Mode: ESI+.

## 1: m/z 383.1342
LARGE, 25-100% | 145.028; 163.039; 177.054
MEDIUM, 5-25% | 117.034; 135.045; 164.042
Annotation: Likely formula C18H22O9 ([M+H]+, ion C18H23O9+). (p = 0.94). Observed at 214 s.
Chance of each structure for C18H22O9 [M+H]+: Ethyl chlorogenate, CCOC(=O)C1(O)CC(O)C(O)C(OC(=O)C=Cc2ccc(O)c(O)c2)C1 (0.44) | Ethyl 4-O-caffeoylquinate, CCOC(=O)C1(O)CC(O)C(OC(=O)C=Cc2ccc(O)c(O)c2)C(O)C1 (0.06) | COC(=O)C1(O)CC(O)C(OC(=O)C=Cc2ccc(O)c(OC)c2)C(O)C1 (0.03) | none of these (0.47)
Peak formulas, by exact mass: 117.034: C8H5O+ | 135.045: C8H7O2+ | 145.028: C9H5O2+ | 163.039: C9H7O3+

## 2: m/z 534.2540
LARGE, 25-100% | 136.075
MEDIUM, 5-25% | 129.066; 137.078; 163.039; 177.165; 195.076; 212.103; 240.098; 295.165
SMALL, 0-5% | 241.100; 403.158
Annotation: Likely formula C25H35N5O8 ([M+H]+, ion C25H36N5O8+). Class: Polypeptides. (p = 0.93). Observed at 220 s.
Chance of each structure for C25H35N5O8 [M+H]+: CC(C)CC(NC(=O)C(Cc1ccc(O)cc1)NC(=O)C(CCC(N)=O)NC(=O)C1CCC(=O)N1)C(=O)O (in silico) (0.08) | CCC(C)C(NC(=O)C(Cc1ccc(O)cc1)NC(=O)C(CCC(N)=O)NC(=O)C1CCC(=O)N1)C(=O)O (in silico) (0.04) | none of these (0.88)
Peak formulas, by exact mass: 129.066: C5H9N2O2+ | 136.075: C8H10NO+ | 163.039: C9H7O3+ | 177.165: C13H21+ | 195.076: C9H11N2O3+ | 212.103: C9H14N3O3+ | 240.098: C10H14N3O4+ | 295.165: C15H23N2O4+

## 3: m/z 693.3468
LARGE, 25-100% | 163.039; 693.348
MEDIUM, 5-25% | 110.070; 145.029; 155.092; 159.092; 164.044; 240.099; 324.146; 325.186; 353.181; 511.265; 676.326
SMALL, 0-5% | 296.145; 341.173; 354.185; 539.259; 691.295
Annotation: Likely formula C33H44N10O7 ([M+H]+, ion C33H45N10O7+). Class: Polypeptides. (p = 0.95). Observed at 222 s.
Peak formulas, by exact mass: 145.029: C9H5O2+ | 159.092: C10H11N2+ | 163.039: C9H7O3+ | 539.259: C27H35N6O6+ | 693.348: C33H45N10O7+ (precursor)

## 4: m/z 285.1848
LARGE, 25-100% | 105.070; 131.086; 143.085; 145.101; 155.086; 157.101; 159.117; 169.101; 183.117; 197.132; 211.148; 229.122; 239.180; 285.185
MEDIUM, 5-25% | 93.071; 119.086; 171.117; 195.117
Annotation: Ion formula C19H25O2+; adduct and structure open. (p = 0.99). Observed at 225 s.
Peak formulas, by exact mass: 105.070: C8H9+ | 119.086: C9H11+ | 131.086: C10H11+ | 143.085: C11H11+ | 145.101: C11H13+ | 155.086: C12H11+ | 157.101: C12H13+ | 159.117: C12H15+ | 169.101: C13H13+ | 171.117: C13H15+ | 183.117: C14H15+ | 195.117: C15H15+ | 197.132: C15H17+ | 211.148: C16H19+ | 229.122: C15H17O2+ | 239.180: C18H23+ | 285.185: C19H25O2+ (precursor)

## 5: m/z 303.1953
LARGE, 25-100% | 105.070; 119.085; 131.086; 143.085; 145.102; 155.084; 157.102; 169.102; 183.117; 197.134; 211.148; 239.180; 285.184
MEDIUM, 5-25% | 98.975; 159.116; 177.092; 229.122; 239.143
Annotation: Ion formula C19H27O3+; adduct and structure open. (p = 1.00). Observed at 227 s.
Peak formulas, by exact mass: 105.070: C8H9+ | 119.085: C9H11+ | 131.086: C10H11+ | 143.085: C11H11+ | 145.102: C11H13+ | 157.102: C12H13+ | 159.116: C12H15+ | 169.102: C13H13+ | 177.092: C11H13O2+ | 183.117: C14H15+ | 197.134: C15H17+ | 211.148: C16H19+ | 229.122: C15H17O2+ | 239.143: C17H19O+ | 239.180: C18H23+ | 285.184: C19H25O2+

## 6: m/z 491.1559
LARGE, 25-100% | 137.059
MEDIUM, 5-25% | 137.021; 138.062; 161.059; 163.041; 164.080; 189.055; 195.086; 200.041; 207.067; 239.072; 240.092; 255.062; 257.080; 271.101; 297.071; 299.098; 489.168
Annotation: Formula only (level 4): C18H19FN10O6, [M+H]+. Observed at 228 s.
Peak formulas, by exact mass: 200.041: C5H6N5O4+

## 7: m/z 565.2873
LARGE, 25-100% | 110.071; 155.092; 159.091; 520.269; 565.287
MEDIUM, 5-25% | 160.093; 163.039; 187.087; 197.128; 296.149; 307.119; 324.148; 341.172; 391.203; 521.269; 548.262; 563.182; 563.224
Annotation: Likely formula C28H36N8O5 ([M+H]+, ion C28H37N8O5+). Class: Polypeptides. (p = 0.99). Observed at 229 s.
Chance of each structure for C28H36N8O5 [M+H]+: CC(C)CC(NC(=O)C1CCC(=O)N1)C(=O)NC(Cc1c[nH]c2ccccc12)C(=O)NC(Cc1cnc[nH]1)C(N)=O (in silico) (0.12) | CCC(C)C(NC(=O)C1CCC(=O)N1)C(=O)NC(Cc1c[nH]c2ccccc12)C(=O)NC(Cc1cnc[nH]1)C(N)=O (in silico) (0.06) | none of these (0.82)
Peak formulas, by exact mass: 110.071: C5H8N3+ | 155.092: C6H11N4O+ | 159.091: C10H11N2+ | 163.039: C9H7O3+ | 187.087: C11H11N2O+ | 197.128: C10H17N2O2+ | 296.149: C15H22NO5+ | 307.119: C17H15N4O2+ | 341.172: C17H21N6O2+ | 391.203: C24H27N2O3+ | 520.269: C27H34N7O4+ | 548.262: C28H34N7O5+ | 565.287: C28H37N8O5+ (precursor)

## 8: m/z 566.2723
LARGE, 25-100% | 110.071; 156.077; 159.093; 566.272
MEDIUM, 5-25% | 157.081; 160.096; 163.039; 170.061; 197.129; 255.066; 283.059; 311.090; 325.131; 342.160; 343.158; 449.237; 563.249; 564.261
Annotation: Likely formula C28H35N7O6 ([M+H]+, ion C28H36N7O6+). Class: Polypeptides. (p = 0.96). Observed at 233 s.
Chance of each structure for C28H35N7O6 [M+H]+: CCC(C)C(NC(=O)C1CCC(=O)N1)C(=O)NC(Cc1c[nH]c2ccccc12)C(=O)NC(Cc1cnc[nH]1)C(=O)O (in silico) (0.16) | CC(C)CC(NC(=O)C1CCC(=O)N1)C(=O)NC(Cc1c[nH]c2ccccc12)C(=O)NC(Cc1cnc[nH]1)C(=O)O (in silico) (0.06) | none of these (0.78)
Peak formulas, by exact mass: 110.071: C5H8N3+ | 156.077: C6H10N3O2+ | 159.093: C10H11N2+ | 163.039: C9H7O3+ | 170.061: C11H8NO+ | 197.129: C10H17N2O2+ | 283.059: C16H11O5+ | 311.090: C14H11N6O3+ | 325.131: C17H17N4O3+ | 342.160: C22H20N3O+ | 566.272: C28H36N7O6+ (precursor)

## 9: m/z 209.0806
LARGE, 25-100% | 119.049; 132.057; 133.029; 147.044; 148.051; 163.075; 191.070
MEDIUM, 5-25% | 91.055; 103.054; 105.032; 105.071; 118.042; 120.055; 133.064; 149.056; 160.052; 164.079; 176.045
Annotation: C11H12O4, seen as [M+H]+. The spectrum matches 3,4-Dimethoxycinnamic acid, c1(OC)ccc(C=CC(=O)O)cc1OC (MSI level 2). Observed at 256 s.
Peak formulas, by exact mass: 91.055: C7H7+ benzyl/tropylium | 103.054: C8H7+ | 118.042: C8H6O+• | 119.049: C8H7O+ | 132.057: C9H8O+• | 133.029: C8H5O2+ | 133.064: C9H9O+ | 147.044: C9H7O2+ coumaroyl acylium | 148.051: C9H8O2+• | 160.052: C10H8O2+• | 163.075: C10H11O2+ | 191.070: C11H11O3+

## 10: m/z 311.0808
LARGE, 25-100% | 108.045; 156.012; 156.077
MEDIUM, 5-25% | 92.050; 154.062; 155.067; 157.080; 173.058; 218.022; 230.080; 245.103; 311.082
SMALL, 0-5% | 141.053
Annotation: Ion formula C12H15N4O4S+; adduct and structure open. Class: Benzene and substituted derivatives. (p = 1.00). Observed at 262 s.
Peak formulas, by exact mass: 92.050: C6H6N+ | 108.045: C6H6NO+ | 154.062: C6H8N3O2+ | 156.012: C6H6NO2S+ | 156.077: C6H10N3O2+ | 218.022: C6H8N3O4S+ | 245.103: C12H13N4O2+ | 311.082: C12H15N4O4S+ (precursor)

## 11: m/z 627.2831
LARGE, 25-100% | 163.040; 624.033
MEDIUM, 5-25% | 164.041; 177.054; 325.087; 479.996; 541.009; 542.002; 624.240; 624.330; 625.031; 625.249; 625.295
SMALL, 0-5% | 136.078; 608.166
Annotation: Not annotated. Observed at 266 s.

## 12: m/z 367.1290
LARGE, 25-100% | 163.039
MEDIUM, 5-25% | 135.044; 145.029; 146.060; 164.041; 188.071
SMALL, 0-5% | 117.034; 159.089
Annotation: Neutral formula C20H18N2O5 ([M+H]+); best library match N-Caffeoyltryptophan, SMILES O=C(C=Cc1ccc(O)c(O)c1)NC(Cc1c[nH]c2ccccc12)C(=O)O. Observed at 269 s.
Peak formulas, by exact mass: 117.034: C8H5O+ | 135.044: C8H7O2+ (piece *C=Cc1ccc(O)c(O)c1) | 145.029: C9H5O2+ | 146.060: C9H8NO+ | 163.039: C9H7O3+ caffeoyl acylium | 188.071: C11H10NO2+ (piece *C(Cc1c[nH]c2ccccc12)C(=O)O)

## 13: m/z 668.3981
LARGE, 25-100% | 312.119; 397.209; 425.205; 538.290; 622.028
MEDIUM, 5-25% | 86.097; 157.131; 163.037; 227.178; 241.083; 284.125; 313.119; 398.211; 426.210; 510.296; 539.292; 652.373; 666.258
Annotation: Unknown. Observed at 269 s.

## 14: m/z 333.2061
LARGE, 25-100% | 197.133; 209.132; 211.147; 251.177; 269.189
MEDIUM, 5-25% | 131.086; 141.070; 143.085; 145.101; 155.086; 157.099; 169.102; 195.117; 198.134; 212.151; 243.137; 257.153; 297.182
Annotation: Ion formula C20H29O4+; adduct and structure open. (p = 1.00). Observed at 275 s.
Peak formulas, by exact mass: 131.086: C10H11+ | 141.070: C11H9+ | 143.085: C11H11+ | 145.101: C11H13+ | 155.086: C12H11+ | 197.133: C15H17+ | 211.147: C16H19+ | 243.137: C16H19O2+ | 257.153: C17H21O2+ | 269.189: C19H25O+

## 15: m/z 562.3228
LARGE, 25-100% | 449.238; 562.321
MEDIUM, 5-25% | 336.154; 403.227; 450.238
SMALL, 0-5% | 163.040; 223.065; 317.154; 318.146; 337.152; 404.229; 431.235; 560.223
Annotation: Likely formula C26H45N5O7 ([M+Na]+, ion C26H45N5NaO7+). (p = 0.93). Observed at 282 s.
Peak formulas, by exact mass: 163.040: C9H7O3+ | 318.146: C16H20N3O4+ | 562.321: C26H45N5NaO7+ (precursor)

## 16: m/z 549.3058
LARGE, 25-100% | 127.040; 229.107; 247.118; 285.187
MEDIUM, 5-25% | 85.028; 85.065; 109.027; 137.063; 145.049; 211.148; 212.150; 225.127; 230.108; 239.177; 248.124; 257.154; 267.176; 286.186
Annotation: Ion formula C30H45O9+; adduct and structure open. (p = 0.98). Observed at 304 s.
Chance of each structure for C30H46O10 [M+H-H2O]+: C=C1C2CCC3C4(C)CC(OC5OC(CO)C(O)C(O)C5OC(=O)CC(C)C)CC(C(=O)O)C4CCC3(C2)C1O (0.08) | C=C1C2CCC3C4(C)CC(OC5OC(COC(=O)CC(C)C)C(O)C(O)C5O)CC(C(=O)O)C4CCC3(C2)C1O (0.06) | none of these (0.86)
Peak formulas, by exact mass: 85.028: C4H5O2+ | 85.065: C5H9O+ | 127.040: C6H7O3+ | 145.049: C6H9O4+ | 211.148: C16H19+ | 225.127: C16H17O+ | 229.107: C11H17O5+ | 247.118: C11H19O6+ | 257.154: C17H21O2+ | 267.176: C19H23O+

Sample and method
Source given for the study: food metagenome
Acquired on: maXis
Method: C18 reverse phase UHPLC, ESI positive, Bruker maXis impact HD
Extract: ethanol-water (9:1)
Food category: beverage_alcoholic
Material: beverage
Setting: liquid
Study: GFOP - Food - Beverage - Data set 1
